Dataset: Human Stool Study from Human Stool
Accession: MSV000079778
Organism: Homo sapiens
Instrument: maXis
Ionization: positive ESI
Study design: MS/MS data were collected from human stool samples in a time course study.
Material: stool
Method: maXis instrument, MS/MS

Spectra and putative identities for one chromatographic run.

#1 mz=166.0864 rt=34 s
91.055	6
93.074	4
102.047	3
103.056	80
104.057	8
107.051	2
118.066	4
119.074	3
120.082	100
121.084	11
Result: [M+H]+, C9H11NO2, NC(Cc1ccccc1)C(=O)O, Phenylalanine [level 2]

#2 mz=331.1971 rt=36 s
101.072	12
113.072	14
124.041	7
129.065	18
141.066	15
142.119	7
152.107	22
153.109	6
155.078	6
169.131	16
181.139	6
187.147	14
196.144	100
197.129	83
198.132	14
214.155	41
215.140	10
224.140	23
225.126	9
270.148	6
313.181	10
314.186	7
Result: Ion C14H27N4O5+, likely [M+H]+ of C14H26N4O5; structure open.
Candidates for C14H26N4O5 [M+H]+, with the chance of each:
  Gln-Leu-Ala, CC(C)CC(NC(=O)C(N)CCC(N)=O)C(=O)NC(C)C(=O)O 45%
  Gln-Ile-Ala, CCC(C)C(NC(=O)C(N)CCC(N)=O)C(=O)NC(C)C(=O)O 11%
  not listed 44%

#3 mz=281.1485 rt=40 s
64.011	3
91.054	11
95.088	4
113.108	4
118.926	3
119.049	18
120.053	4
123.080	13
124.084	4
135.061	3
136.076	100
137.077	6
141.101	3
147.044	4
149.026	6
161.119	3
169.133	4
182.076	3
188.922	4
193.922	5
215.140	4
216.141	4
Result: Ion C14H21N2O4+, likely [M+H]+ of C14H20N2O4; structure open.

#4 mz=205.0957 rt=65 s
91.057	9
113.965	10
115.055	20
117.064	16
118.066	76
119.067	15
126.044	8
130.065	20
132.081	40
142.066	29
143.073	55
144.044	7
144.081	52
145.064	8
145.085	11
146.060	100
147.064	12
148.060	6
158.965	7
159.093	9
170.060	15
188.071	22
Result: [M+H]+ of C11H12N2O2. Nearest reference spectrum Tryptophan, NC(Cc1c[nH]c2ccccc12)C(=O)O; the fit is partial, so an isomer is as likely.

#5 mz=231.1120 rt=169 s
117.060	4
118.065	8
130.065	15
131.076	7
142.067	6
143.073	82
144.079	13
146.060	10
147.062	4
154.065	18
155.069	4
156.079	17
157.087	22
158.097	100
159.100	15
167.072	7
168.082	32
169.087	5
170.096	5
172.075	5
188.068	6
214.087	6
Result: Level 2: Tetrahydroharman-3-carboxylic acid | C13H14N2O2 | [M+H]+ | CC1NC(C(=O)O)Cc2c1[nH]c1ccccc21

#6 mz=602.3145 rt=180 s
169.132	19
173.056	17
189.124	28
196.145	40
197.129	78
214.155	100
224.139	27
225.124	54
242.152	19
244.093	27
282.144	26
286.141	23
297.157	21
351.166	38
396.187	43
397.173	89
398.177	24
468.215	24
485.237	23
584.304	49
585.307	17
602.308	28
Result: Ion C25H44N7O10+, likely [M+H]+ of C25H43N7O10; structure open.

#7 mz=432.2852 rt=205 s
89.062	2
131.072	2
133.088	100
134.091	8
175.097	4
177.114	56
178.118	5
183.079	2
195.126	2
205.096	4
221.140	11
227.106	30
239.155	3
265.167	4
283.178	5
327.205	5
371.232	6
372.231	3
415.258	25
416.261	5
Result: Composition C18H42NO10+; not identified further. Class: Organooxygen compounds.

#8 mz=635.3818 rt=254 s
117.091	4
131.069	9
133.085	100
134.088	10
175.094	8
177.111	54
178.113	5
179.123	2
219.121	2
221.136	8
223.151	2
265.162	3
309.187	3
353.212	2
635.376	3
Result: Composition C28H59O15+; not identified further.

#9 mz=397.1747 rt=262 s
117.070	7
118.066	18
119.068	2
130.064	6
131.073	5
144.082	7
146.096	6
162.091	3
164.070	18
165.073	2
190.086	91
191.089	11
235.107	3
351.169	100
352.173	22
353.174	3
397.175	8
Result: Neutral formula C22H24N2O5 ([M+H]+); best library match Benazeprilat, SMILES O=C(O)CN1C(=O)C(NC(CCc2ccccc2)C(=O)O)CCc2ccccc21.

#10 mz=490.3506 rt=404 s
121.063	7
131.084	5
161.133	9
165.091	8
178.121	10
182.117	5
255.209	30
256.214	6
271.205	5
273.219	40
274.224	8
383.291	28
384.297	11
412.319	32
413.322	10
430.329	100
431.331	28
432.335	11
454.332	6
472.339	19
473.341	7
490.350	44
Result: Ion C29H48NO5+, likely [M+H]+ of C29H47NO5; structure open. Class: Steroids and steroid derivatives.
Candidates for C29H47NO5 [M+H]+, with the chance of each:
  CC(=O)OC1CC(CO)CNC12OC1CC3C4CCC5CC(O)CCC5(C)C4CCC3(C)C1C2C (in silico) 15%
  CC(=O)OC1CCC2(C)C(CCC3C2CCC2(C)C3CC3OC4(NCC(CO)CC4O)C(C)C32)C1 (in silico) 3%
  not listed 82%
